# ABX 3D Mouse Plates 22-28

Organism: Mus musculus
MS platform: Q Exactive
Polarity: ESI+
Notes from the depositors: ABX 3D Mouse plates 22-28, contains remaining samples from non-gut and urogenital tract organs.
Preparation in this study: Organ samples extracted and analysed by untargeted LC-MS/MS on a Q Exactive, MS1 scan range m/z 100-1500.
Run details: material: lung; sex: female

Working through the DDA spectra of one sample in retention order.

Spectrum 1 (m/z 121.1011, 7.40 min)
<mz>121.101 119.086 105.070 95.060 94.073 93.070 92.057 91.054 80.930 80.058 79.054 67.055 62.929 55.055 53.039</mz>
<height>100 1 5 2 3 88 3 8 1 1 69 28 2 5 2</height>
<annotation>"C9H13+ (precursor)" "" "C8H9+" "" "" "C7H9+" "" "C7H7+" "" "" "C6H7+" "C5H7+" "" "C4H7+" ""</annotation>
ID: The ion is C9H13+. May be an in-source fragment. Estimated probability 1.00.

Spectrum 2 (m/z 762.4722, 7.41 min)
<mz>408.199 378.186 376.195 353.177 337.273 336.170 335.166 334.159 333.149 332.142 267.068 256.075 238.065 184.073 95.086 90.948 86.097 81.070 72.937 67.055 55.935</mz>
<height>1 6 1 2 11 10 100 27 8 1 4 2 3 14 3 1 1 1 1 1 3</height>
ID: Unknown.

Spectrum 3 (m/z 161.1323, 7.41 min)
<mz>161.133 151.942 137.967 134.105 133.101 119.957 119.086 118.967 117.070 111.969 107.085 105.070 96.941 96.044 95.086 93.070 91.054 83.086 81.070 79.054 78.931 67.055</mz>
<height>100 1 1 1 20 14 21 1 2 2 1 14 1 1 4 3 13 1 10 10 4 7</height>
<annotation>"C12H17+ (precursor)" "" "" "" "C10H13+" "" "C9H11+" "" "C9H9+" "" "C8H11+" "C8H9+" "" "" "C7H11+" "C7H9+" "C7H7+" "C6H11+" "C6H9+" "C6H7+" "" "C5H7+"</annotation>
ID: The ion is C12H17+. Estimated probability 1.00.
Possible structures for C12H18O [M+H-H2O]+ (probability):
CC1(C)C2CC=C(C3(O)CC3)C1C2 (0.10)
2-ethenyl-6-ethylidenebicyclo[2.2.2]octan-2-ol, C=CC1(O)CC2CCC1C(=CC)C2 (0.08)
not listed (0.82)

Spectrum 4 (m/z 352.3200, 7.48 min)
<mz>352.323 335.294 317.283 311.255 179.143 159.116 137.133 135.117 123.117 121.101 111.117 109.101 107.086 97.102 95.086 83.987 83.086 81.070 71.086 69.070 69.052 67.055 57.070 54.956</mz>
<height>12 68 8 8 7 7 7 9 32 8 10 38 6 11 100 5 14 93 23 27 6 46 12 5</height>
<annotation>"C22H42NO2+ (precursor)" "C22H39O2+" "C22H37O+" "" "C12H19O+" "C12H15+" "C10H17+" "C10H15+" "C9H15+" "C9H13+" "C8H15+" "C8H13+" "C8H11+" "C7H13+" "C7H11+" "" "C6H11+" "C6H9+" "C5H11+" "C5H9+" "" "C5H7+" "C4H9+" ""</annotation>
ID: Ion C22H42NO2+, likely [M+NH4]+ of C22H38O2; structure open. Class: Fatty Acyls. Estimated probability 0.90.

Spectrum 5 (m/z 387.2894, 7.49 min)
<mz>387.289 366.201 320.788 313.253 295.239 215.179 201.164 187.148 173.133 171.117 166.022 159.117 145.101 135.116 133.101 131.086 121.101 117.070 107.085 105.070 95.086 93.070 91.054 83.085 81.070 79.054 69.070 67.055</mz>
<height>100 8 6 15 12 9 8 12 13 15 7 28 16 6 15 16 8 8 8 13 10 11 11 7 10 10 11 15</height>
<annotation>"C25H39O3+ (precursor)" "" "" "C22H33O+" "" "C16H23+" "C15H21+" "C14H19+" "C13H17+" "C13H15+" "" "C12H15+" "C11H13+" "C10H15+" "C10H13+" "C10H11+" "C9H13+" "C9H9+" "C8H11+" "C8H9+" "C7H11+" "C7H9+" "C7H7+" "C6H11+" "C6H9+" "C6H7+" "C5H9+" "C5H7+"</annotation>
ID: The ion is C25H39O3+. Estimated probability 1.00.

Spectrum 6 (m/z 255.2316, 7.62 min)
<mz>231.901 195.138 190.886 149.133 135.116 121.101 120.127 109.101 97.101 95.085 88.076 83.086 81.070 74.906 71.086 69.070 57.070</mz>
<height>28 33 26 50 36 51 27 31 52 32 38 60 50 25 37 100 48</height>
<annotation>"" "" "" "" "C10H15+" "C9H13+" "" "C8H13+" "C7H13+" "C7H11+" "" "C6H11+" "C6H9+" "" "C5H11+" "C5H9+" "C4H9+"</annotation>
ID: The ion is C16H31O2+. Estimated probability 1.00.

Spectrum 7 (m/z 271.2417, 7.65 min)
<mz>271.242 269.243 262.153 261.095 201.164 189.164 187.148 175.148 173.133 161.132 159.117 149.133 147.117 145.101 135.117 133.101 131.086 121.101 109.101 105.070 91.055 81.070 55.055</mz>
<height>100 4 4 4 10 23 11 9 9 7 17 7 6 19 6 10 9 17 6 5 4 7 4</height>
<annotation>"C20H31+ (precursor)" "" "" "" "C15H21+" "C14H21+" "C14H19+" "C13H19+" "C13H17+" "C12H17+" "C12H15+" "C11H17+" "C11H15+" "C11H13+" "C10H15+" "C10H13+" "C10H11+" "C9H13+" "C8H13+" "C8H9+" "C7H7+" "C6H9+" "C4H7+"</annotation>
ID: The ion is C20H31+. Estimated probability 1.00.

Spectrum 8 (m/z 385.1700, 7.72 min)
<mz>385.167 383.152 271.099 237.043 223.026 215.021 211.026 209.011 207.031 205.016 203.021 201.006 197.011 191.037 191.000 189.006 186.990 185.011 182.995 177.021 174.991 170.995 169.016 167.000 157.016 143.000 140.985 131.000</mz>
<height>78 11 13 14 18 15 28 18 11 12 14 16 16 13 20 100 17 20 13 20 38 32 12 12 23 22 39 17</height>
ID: Unassigned.

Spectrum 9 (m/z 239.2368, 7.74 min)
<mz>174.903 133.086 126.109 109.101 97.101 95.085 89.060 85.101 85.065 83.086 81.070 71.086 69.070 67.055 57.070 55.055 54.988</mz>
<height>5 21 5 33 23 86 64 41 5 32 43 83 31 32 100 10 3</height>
<annotation>"" "" "" "C8H13+" "C7H13+" "C7H11+" "" "C6H13+" "C5H9O+" "C6H11+" "C6H9+" "C5H11+" "C5H9+" "C5H7+" "C4H9+" "C4H7+" ""</annotation>
ID: The ion is C16H31O+. Class: Fatty Acyls. Estimated probability 1.00.

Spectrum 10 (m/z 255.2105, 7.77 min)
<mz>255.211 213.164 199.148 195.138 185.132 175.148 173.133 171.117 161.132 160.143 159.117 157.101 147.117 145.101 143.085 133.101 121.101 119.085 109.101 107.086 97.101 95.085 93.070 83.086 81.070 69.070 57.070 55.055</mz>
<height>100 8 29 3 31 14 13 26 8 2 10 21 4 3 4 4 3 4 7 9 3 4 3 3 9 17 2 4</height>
<annotation>"C19H27+ (precursor)" "C16H21+" "C15H19+" "" "C14H17+" "C13H19+" "C13H17+" "C13H15+" "C12H17+" "" "C12H15+" "C12H13+" "C11H15+" "C11H13+" "C11H11+" "C10H13+" "C9H13+" "C9H11+" "C8H13+" "C8H11+" "C7H13+" "C7H11+" "C7H9+" "C6H11+" "C6H9+" "C5H9+" "C4H9+" "C4H7+"</annotation>
ID: The ion is C19H27+. Estimated probability 0.99.

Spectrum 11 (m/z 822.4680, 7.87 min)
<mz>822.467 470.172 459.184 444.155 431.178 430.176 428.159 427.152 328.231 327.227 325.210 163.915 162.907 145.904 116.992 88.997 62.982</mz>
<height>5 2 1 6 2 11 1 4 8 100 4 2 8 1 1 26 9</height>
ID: Not annotated.

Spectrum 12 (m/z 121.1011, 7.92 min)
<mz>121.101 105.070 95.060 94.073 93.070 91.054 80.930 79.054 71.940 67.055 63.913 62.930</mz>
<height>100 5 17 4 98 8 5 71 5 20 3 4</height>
<annotation>"C9H13+ (precursor)" "C8H9+" "" "" "C7H9+" "C7H7+" "" "C6H7+" "" "C5H7+" "" ""</annotation>
ID: The ion is C9H13+. Estimated probability 1.00.

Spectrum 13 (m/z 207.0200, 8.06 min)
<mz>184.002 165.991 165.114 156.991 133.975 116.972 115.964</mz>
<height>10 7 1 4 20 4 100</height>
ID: No annotation.

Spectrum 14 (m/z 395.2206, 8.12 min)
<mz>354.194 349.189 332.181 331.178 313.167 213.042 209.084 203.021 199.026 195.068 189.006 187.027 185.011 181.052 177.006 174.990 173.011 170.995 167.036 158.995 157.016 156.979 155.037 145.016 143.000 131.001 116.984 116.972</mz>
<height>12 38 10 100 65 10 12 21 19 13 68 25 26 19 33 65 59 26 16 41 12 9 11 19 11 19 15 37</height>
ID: Unassigned.

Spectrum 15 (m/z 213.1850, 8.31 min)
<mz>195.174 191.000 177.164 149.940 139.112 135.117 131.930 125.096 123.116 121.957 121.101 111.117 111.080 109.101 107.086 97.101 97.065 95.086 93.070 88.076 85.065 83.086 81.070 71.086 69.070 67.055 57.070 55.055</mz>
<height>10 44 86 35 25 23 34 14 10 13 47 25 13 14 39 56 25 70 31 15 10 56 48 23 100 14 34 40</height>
<annotation>"C13H23O+" "" "C13H21+" "" "C9H15O+" "C10H15+" "" "C8H13O+" "C9H15+" "" "" "C8H15+" "C7H11O+" "C8H13+" "C8H11+" "C7H13+" "C6H9O+" "C7H11+" "C7H9+" "" "C5H9O+" "C6H11+" "C6H9+" "C5H11+" "C5H9+" "C5H7+" "C4H9+" "C4H7+"</annotation>
ID: The ion is C13H25O2+. Estimated probability 1.00.
Possible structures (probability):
13-Hydroxytridecanoic acid, O=C(O)CCCCCCCCCCCCO as [M+H-H2O]+ (0.04)
delta-Tridecalactone, CCCCCCCCC1CCCC(=O)O1 as [M+H]+ (0.04)
8-hydroxytridecanoic acid, CCCCCC(O)CCCCCCC(=O)O as [M+H-H2O]+ (0.03)
not listed (0.89)

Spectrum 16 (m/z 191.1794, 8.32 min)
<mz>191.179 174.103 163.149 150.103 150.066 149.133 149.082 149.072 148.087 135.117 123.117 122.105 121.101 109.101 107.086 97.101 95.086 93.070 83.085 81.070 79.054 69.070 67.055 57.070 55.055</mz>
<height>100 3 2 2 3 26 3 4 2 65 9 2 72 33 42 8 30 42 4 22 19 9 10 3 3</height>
<annotation>"C14H23+ (precursor)" "" "" "" "" "C11H17+" "" "" "" "C10H15+" "C9H15+" "" "C9H13+" "C8H13+" "C8H11+" "C7H13+" "C7H11+" "C7H9+" "C6H11+" "C6H9+" "C6H7+" "C5H9+" "C5H7+" "C4H9+" "C4H7+"</annotation>
ID: The ion is C14H23+. Estimated probability 1.00.

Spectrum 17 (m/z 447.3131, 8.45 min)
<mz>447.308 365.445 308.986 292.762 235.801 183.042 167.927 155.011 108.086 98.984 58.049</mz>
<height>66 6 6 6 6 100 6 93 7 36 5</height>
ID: Unassigned.

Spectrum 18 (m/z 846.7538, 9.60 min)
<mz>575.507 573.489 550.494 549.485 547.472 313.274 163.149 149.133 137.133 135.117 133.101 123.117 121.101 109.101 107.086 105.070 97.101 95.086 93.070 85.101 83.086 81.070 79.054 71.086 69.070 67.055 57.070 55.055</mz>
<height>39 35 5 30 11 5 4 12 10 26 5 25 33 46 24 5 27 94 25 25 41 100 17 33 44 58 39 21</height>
<annotation>"" "C37H65O4+" "" "" "C35H63O4+" "C19H37O3+" "C12H19+" "C11H17+" "C10H17+" "C10H15+" "C10H13+" "C9H15+" "C9H13+" "C8H13+" "C8H11+" "C8H9+" "C7H13+" "C7H11+" "C7H9+" "C6H13+" "C6H11+" "C6H9+" "C6H7+" "C5H11+" "C5H9+" "C5H7+" "C4H9+" "C4H7+"</annotation>
ID: Level 3: TG 50:3 | C53H96O6 | [M+NH4]+. Only the total of carbons and double bonds is known.

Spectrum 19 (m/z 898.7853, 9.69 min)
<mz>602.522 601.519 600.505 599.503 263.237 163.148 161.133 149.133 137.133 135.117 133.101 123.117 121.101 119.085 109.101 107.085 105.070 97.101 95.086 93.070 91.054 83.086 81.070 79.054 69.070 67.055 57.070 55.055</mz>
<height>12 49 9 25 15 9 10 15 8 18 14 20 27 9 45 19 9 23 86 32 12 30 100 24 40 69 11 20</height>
<annotation>"" "C39H69O4+" "" "C39H67O4+" "C18H31O+" "C12H19+" "C12H17+" "C11H17+" "C10H17+" "C10H15+" "C10H13+" "C9H15+" "C9H13+" "C9H11+" "C8H13+" "C8H11+" "C8H9+" "C7H13+" "C7H11+" "C7H9+" "C7H7+" "C6H11+" "C6H9+" "C6H7+" "C5H9+" "C5H7+" "C4H9+" "C4H7+"</annotation>
ID: triacylglycerol; TG 54:5; C57H100O6; [M+NH4]+. Only the total of carbons and double bonds is known.

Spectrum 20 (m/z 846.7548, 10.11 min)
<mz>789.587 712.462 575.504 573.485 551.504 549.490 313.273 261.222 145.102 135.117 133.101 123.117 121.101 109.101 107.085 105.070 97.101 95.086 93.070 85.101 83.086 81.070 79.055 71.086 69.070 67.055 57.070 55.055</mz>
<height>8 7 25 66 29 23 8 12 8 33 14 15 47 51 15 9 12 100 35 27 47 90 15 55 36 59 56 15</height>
<annotation>"" "" "C37H67O4+" "C37H65O4+" "C35H67O4+" "C35H65O4+" "C19H37O3+" "C18H29O+" "C11H13+" "C10H15+" "C10H13+" "C9H15+" "C9H13+" "C8H13+" "C8H11+" "C8H9+" "C7H13+" "C7H11+" "C7H9+" "C6H13+" "C6H11+" "C6H9+" "C6H7+" "C5H11+" "C5H9+" "C5H7+" "C4H9+" "C4H7+"</annotation>
ID: Lipid: TG 50:3 (C53H96O6, [M+NH4]+). Only the total of carbons and double bonds is known.
